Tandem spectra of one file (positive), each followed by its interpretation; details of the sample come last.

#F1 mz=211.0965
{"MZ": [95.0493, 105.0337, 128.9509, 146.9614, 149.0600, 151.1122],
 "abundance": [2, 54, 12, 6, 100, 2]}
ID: The ion is C11H15O4+. Estimated probability 1.00. Retention time: 3.9 min.

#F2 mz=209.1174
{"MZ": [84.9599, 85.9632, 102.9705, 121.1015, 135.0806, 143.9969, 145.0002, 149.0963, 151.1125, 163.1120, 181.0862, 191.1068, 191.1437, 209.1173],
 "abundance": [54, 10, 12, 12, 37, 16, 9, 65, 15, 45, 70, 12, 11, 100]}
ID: The ion is C12H17O3+. Estimated probability 0.99. Retention time: 5.0 min.

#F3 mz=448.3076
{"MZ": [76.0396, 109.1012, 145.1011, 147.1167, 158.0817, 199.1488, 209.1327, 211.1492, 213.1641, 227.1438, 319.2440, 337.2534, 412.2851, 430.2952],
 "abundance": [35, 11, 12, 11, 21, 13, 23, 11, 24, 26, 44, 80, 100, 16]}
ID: The ion is C26H42NO5+. Estimated probability 1.00. Retention time: 6.4 min.

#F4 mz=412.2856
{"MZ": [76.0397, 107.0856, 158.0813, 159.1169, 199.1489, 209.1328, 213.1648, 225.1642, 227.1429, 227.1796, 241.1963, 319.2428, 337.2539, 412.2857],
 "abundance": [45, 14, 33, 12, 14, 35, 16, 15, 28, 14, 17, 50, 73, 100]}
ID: The ion is C26H38NO3+. Estimated probability 0.99. Retention time: 6.4 min.

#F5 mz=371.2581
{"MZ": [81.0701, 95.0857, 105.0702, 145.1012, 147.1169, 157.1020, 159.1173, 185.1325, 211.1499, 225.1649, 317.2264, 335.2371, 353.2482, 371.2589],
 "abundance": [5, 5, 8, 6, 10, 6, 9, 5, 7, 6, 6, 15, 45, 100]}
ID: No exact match. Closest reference: 12-Ketolithocholic acid, CC(CCC(=O)O)C1CCC2C3CCC4CC(O)CCC4(C)C3CC(=O)C12C ([M+H-H2O]+ 373.2737), shifted by -2.0157 (-H2). Ion formula C24H35O3+. The link is tentative. Retention time: 6.9 min.

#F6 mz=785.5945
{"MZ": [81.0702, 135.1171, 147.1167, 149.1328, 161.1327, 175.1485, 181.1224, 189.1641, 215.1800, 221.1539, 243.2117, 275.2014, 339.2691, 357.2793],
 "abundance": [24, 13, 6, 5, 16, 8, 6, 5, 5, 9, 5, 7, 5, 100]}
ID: The ion is C48H81O8+. Class: Steroids and steroid derivatives. Estimated probability 1.00. Retention time: 7.3 min.
Ranked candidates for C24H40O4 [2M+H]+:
- 0.30 Hyodeoxycholic acid, CC(CCC(=O)O)C1CCC2C3CC(O)C4CC(O)CCC4(C)C3CCC12C
- 0.12 ChenoDeoxyCholic acid, CC(CCC(=O)O)C1CCC2C3C(O)CC4CC(O)CCC4(C)C3CCC12C
- 0.04 CC(CCC(=O)O)C1CCC2C3CCC4CC(O)CCC4(C)C3C(O)CC12C
- 0.54 something else

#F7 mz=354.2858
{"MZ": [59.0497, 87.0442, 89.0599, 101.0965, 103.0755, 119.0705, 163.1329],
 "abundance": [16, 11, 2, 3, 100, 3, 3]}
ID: C17H40NO6+; most likely C17H36O6 as [M+NH4]+. No structure assigned. Estimated probability 0.95. Retention time: 7.9 min.
Ranked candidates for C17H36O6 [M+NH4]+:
- 0.42 CCCCOCCOCCOCOCCOCCOCCCC
- 0.58 something else

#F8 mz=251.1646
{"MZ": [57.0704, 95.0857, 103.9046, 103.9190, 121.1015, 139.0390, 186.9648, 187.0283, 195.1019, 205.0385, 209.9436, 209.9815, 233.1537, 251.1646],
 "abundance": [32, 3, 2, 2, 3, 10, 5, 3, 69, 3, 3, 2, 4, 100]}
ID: The ion is C15H23O3+. Estimated probability 1.00. Retention time: 8.0 min.

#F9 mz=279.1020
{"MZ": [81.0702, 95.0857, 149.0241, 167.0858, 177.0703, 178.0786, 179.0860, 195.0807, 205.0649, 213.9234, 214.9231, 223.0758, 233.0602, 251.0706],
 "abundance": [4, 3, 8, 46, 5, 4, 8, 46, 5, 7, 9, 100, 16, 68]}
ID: C18H15O3+; most likely C18H14O3 as [M+H]+. No structure assigned. Estimated probability 0.94. Retention time: 9.0 min.
Ranked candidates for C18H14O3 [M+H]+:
- 0.34 2-ethoxy-3-phenylnaphthalene-1,4-dione, CCOC1=C(c2ccccc2)C(=O)c2ccccc2C1=O
- 0.12 2-ethoxy-6-phenylnaphthalene-1,4-dione, CCOC1=CC(=O)c2cc(-c3ccccc3)ccc2C1=O
- 0.05 2-(4-ethoxyphenyl)naphthalene-1,4-dione, CCOc1ccc(C2=CC(=O)c3ccccc3C2=O)cc1
- 0.03 2-ethoxy-5-phenylnaphthalene-1,4-dione, CCOC1=CC(=O)c2c(cccc2-c2ccccc2)C1=O
- 0.46 something else

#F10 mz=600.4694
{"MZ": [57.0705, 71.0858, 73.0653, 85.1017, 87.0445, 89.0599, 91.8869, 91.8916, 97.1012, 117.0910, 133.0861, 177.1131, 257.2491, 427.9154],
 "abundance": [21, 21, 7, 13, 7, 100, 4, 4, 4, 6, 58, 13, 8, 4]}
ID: Level 2: Polidocanol | C30H62O10 | [M+NH4]+ | C(COCCOCCO)OCCOCCOCCOCCOCCOCCOCCCCCCCCCCCC Chain, branch and double-bond positions are not determined. Retention time: 9.5 min.

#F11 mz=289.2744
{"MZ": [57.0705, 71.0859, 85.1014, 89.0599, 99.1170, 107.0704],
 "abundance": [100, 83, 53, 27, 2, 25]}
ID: C17H37O3+; most likely C17H36O3 as [M+H]+. No structure assigned. Estimated probability 0.99. Retention time: 9.6 min.
Ranked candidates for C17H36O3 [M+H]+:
- 0.27 2-(2-tridecoxyethoxy)ethanol, CCCCCCCCCCCCCOCCOCCO
- 0.73 something else

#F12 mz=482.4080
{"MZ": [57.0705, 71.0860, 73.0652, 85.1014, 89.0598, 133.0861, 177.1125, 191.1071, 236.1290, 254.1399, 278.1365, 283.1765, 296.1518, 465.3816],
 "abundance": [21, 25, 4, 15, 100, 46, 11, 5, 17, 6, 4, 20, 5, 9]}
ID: C25H56NO7+; most likely C25H52O7 as [M+NH4]+. No structure assigned. Estimated probability 0.96. Retention time: 9.8 min.
Ranked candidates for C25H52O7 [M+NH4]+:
- 0.30 CCCCCCCCCCCCCOCCOCCOCCOCCOCCOCCO
- 0.11 CC(C)CCCCCCCCCCOCCOCCOCCOCCOCCOCCO
- 0.59 something else

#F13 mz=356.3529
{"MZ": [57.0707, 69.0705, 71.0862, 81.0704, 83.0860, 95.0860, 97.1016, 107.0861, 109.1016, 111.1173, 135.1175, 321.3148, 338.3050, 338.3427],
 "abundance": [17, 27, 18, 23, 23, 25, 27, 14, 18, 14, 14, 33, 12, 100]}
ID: The ion is C22H46NO2+. Estimated probability 1.00. Retention time: 10.0 min.

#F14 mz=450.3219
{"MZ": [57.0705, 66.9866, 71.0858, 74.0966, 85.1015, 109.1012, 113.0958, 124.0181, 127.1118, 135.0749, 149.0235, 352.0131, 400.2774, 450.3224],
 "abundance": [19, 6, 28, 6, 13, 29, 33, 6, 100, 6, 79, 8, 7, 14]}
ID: The ion is C26H44NO5+. Estimated probability 0.90. Retention time: 10.0 min.

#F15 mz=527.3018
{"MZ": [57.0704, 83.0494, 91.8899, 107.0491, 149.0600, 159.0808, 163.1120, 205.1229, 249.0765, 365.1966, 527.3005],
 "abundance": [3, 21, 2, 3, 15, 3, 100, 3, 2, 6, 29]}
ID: The ion is C31H43O7+. This ion alone may not settle the call. Estimated probability 0.91. Retention time: 10.2 min.

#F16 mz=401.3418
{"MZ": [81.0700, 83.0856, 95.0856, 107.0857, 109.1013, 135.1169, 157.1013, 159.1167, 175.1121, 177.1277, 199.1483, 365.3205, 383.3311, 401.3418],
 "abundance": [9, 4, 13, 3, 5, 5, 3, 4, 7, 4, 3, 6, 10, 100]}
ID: The ion is C27H45O2+. Estimated probability 1.00. Retention time: 10.6 min.

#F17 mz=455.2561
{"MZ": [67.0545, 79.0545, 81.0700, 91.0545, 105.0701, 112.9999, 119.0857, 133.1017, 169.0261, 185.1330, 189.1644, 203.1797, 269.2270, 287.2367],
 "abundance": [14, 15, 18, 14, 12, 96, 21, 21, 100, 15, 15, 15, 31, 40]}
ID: The ion is C24H40O6P+. This ion alone may not settle the call. Estimated probability 0.92. Retention time: 12.7 min.

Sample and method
Organism: Mus musculus
MS platform: Q Exactive
Study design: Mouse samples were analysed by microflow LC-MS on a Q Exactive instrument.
Preparation in this study: Microflow LC on a Q Exactive.
Method: microflow LC, Q Exactive
Title: 07192021 samples QE data
Tags: mouse
Accession: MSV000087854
